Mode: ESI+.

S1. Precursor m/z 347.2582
79.054 10 C6H7+
81.070 17 C6H9+
91.054 11 C7H7+
93.070 15 C7H9+
95.086 17 C7H11+
105.070 10 C8H9+
107.086 14 C8H11+
109.101 10 C8H13+
119.086 14 C9H11+
121.101 14 C9H13+
123.080 8 C8H11O+
129.018 10
131.086 12 C10H11+
133.101 16 C10H13+
135.080 8 C9H11O+
135.117 9 C10H15+
145.101 14 C11H13+
147.117 10 C11H15+
149.096 9 C10H13O+
159.117 7 C12H15+
163.112 11 C11H15O+
165.127 15 C11H17O+
173.132 7 C13H17+
191.143 10 C13H19O+
245.191 7 C17H25O+
311.236 9 C22H31O+ loss of 2 H2O
329.247 44 C22H33O2+ loss of H2O
347.257 100 precursor
Composition C22H35O3+; not identified further. Estimated probability 1.00. It comes off at 9.8 min.

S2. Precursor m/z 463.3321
79.055 12 C6H7+
81.070 23 C6H9+
91.054 21 C7H7+
93.070 21 C7H9+
95.086 17 C7H11+
105.070 25 C8H9+
107.086 11 C8H11+
117.070 12 C9H9+
119.086 18 C9H11+
121.101 10 C9H13+
129.070 8 C10H9+
130.065 10 C9H8N+
131.086 18 C10H11+
133.101 14 C10H13+
144.081 67 C10H10N+
145.101 12 C11H13+
156.081 28 C11H10N+
161.108 10 C10H13N2+
161.133 10 C12H17+
169.089 20 C12H11N+•
175.148 8 C13H19+
180.081 8 C13H10N+
182.097 18 C13H12N+
183.118 7 C14H15+
208.113 32 C15H14N+
303.232 34 C20H31O2+
319.230 15 C23H29N+•
446.306 100 C30H40NO2+ loss of NH3
Ion formula probably C30H43N2O2+. Estimated probability 0.83. It comes off at 9.8 min.

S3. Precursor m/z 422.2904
81.070 8 C6H9+
88.022 33
91.054 5 C7H7+
93.070 10 C7H9+
95.086 17 C7H11+
105.070 8 C8H9+
107.049 63 C7H7O+
107.086 11 C8H11+
109.101 8 C8H13+
117.070 5 C9H9+
119.086 8 C9H11+
121.101 6 C9H13+
123.080 33 C8H11O+
129.018 6 C5H5O4+
133.065 16 C9H9O+
133.101 7 C10H13+
137.096 17 C9H13O+
147.081 19 C10H11O+
159.080 5 C11H11O+
165.091 8 C10H13O2+
233.154 13 C15H21O2+
241.159 10
313.216 26 C21H29O2+
323.237 6 C23H31O+ loss of CH9NO4
341.248 22 C23H33O2+ loss of CH7NO3
351.232 34 C24H31O2+ loss of H9NO3
369.243 100 C24H33O3+ loss of 2 H2O + NH3
387.254 41 C24H35O4+ loss of H2O + NH3
C24H40NO5+; most likely C24H36O5 as [M+NH4]+. No structure assigned. Estimated probability 0.98. It comes off at 9.9 min.

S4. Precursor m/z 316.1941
102.091 7 C5H12NO+
127.058 12 C7H11S+
135.117 10 C10H15+
157.105 8 C9H17S+
169.105 100 C10H17S+
186.131 30 C10H20NS+
215.110 92 C11H19O2S+
232.137 48 C11H22NO2S+ loss of C5H8O
270.188 11 C15H28NOS+ loss of CH2O2
C16H30NO3S+; most likely C16H29NO3S as [M+H]+. No structure assigned. Estimated probability 0.94. It comes off at 9.9 min.

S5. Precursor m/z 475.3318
79.054 17 C6H7+
81.070 22 C6H9+
91.054 22 C7H7+
93.070 23 C7H9+
95.086 18 C7H11+
105.070 25 C8H9+
107.086 19 C8H11+
117.070 18 C9H9+
119.086 19 C9H11+
121.101 13 C9H13+
129.070 15 C10H9+
130.065 23 C9H8N+
131.086 23 C10H11+
133.101 16 C10H13+
143.086 14 C11H11+
144.081 44 C10H10N+
145.101 14 C11H13+
156.081 19 C11H10N+
157.101 15 C12H13+
168.081 14 C12H10N+
208.112 18 C15H14N+
214.160 13 C15H20N+
226.159 58 C16H20N+
228.175 16 C16H22N+
240.175 38 C17H22N+
242.191 14 C17H24N+
315.232 16 C21H31O2+
458.307 100 C31H40NO2+ loss of NH3
Formula only (level 4): ion C31H43N2O2+; adduct uncertain. It comes off at 9.9 min.

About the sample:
Source given for the study: environmental samples
MS platform: Q Exactive
Sample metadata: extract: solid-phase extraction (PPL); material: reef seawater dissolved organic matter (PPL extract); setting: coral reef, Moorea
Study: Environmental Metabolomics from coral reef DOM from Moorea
